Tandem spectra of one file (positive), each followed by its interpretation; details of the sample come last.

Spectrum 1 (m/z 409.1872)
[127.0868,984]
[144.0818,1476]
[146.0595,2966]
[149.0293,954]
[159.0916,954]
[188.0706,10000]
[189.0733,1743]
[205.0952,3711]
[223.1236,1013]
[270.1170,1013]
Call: Likely formula C22H24N4O4 ([M+H]+, ion C22H25N4O4+). Estimated probability 0.91. RT 2.3 min.
Peak formulas, by exact mass: 127.0868 C6H11N2O+ | 144.0818 C10H10N+ | 146.0595 C9H8NO+ | 159.0916 C10H11N2+ | 188.0706 C11H10NO2+ | 223.1236 C15H15N2+

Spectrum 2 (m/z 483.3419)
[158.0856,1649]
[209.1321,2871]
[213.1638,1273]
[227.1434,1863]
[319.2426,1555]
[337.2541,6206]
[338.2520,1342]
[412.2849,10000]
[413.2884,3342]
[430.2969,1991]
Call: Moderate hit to glycocholic acid, CC(CCC(=O)NCC(=O)O)C1CCC2C3C(O)CC4CC(O)CCC4(C)C3CC(O)C12C; C26H43NO6 as [M+NH4]+. The formula is firmer than the structure. Belongs to Lipids and lipid-like molecules / Steroids and steroid derivatives. RT 4.9 min.
Peak formulas, by exact mass: 209.1321 C16H17+ | 213.1638 C16H21+ | 227.1434 C16H19O+ | 319.2426 C24H31+ | 337.2541 C24H33O+ | 412.2849 C26H38NO3+ | 430.2969 C26H40NO4+

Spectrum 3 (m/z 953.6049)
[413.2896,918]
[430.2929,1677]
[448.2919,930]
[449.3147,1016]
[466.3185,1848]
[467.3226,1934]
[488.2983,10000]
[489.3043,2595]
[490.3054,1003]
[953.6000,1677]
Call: Composition C52H86N2NaO12+; not identified further. Estimated probability 0.91. RT 5.0 min.
Peak formulas, by exact mass: 430.2929 C24H41NNaO4+ | 448.2919 C22H42NO8+ | 466.3185 C26H44NO6+ | 467.3226 C23H47O9+ | 488.2983 C26H43NNaO6+ | 953.6000 C52H86N2NaO12+ precursor

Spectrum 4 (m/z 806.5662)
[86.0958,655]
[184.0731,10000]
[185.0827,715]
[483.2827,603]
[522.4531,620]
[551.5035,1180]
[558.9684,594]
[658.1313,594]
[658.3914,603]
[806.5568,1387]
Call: [M+H]+ of PC 38:6, C46H80NO8P (rule-based lipid annotation). RT 7.0 min.
Peak formulas, by exact mass: 86.0958 C5H12N+ | 522.4531 C32H60NO4+ | 551.5035 C35H67O4+

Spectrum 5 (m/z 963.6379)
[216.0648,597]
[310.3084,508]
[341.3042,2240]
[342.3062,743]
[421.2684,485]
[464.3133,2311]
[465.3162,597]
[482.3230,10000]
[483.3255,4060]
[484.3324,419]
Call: Composition C46H97N2O14P2+; not identified further. Likely class: Glycerophospholipids. Estimated probability 0.95. RT 7.4 min.
Peak formulas, by exact mass: 216.0648 C12H10NO3+ | 341.3042 C21H41O3+ | 464.3133 C23H47NO6P+

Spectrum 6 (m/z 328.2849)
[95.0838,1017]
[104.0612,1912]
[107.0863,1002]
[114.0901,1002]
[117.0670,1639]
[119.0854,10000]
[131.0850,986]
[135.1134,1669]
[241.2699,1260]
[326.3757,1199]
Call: Composition C19H38NO3+; not identified further. Estimated probability 0.94. RT 7.9 min.
Peak formulas, by exact mass: 107.0863 C8H11+ | 119.0854 C9H11+ | 131.0850 C10H11+

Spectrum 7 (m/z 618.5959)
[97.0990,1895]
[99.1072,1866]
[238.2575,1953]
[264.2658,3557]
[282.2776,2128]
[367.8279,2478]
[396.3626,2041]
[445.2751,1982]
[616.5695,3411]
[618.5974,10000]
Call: No confident match or formula. RT 10.7 min.

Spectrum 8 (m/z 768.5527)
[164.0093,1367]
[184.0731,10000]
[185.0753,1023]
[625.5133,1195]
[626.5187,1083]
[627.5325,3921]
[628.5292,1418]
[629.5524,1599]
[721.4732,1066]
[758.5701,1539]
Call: Composition C43H79NO8P+; not identified further. Likely class: Glycerophospholipids. Estimated probability 0.98. RT 10.7 min.
Peak formulas, by exact mass: 627.5325 C41H71O4+ | 628.5292 C40H70NO4+ | 629.5524 C41H73O4+

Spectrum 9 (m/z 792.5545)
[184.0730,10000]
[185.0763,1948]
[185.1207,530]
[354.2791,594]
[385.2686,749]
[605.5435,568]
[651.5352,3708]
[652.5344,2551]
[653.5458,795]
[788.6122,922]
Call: Composition C45H79NO8P+; not identified further. Likely class: Glycerophospholipids. Estimated probability 0.97. RT 10.7 min.
Peak formulas, by exact mass: 651.5352 C43H71O4+

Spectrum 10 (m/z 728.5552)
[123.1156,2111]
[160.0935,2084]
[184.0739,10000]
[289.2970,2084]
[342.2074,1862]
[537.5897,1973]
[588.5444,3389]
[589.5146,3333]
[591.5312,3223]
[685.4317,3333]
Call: Level 4: C41H79NO7P+. RT 11.5 min.
Peak formulas, by exact mass: 342.2074 C21H28NO3+

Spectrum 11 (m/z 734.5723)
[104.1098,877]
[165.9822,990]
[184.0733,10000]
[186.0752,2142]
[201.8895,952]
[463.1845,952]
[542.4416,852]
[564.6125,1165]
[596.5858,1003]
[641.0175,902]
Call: phosphatidylcholine; PC 32:0; C40H80NO8P; [M+H]+. RT 13.5 min.

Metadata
Source given for the study: Homo sapiens
Instrument: maXis
Sample metadata: material: fermented food; food sample: FF5
Project: CF Sputum vs. Food
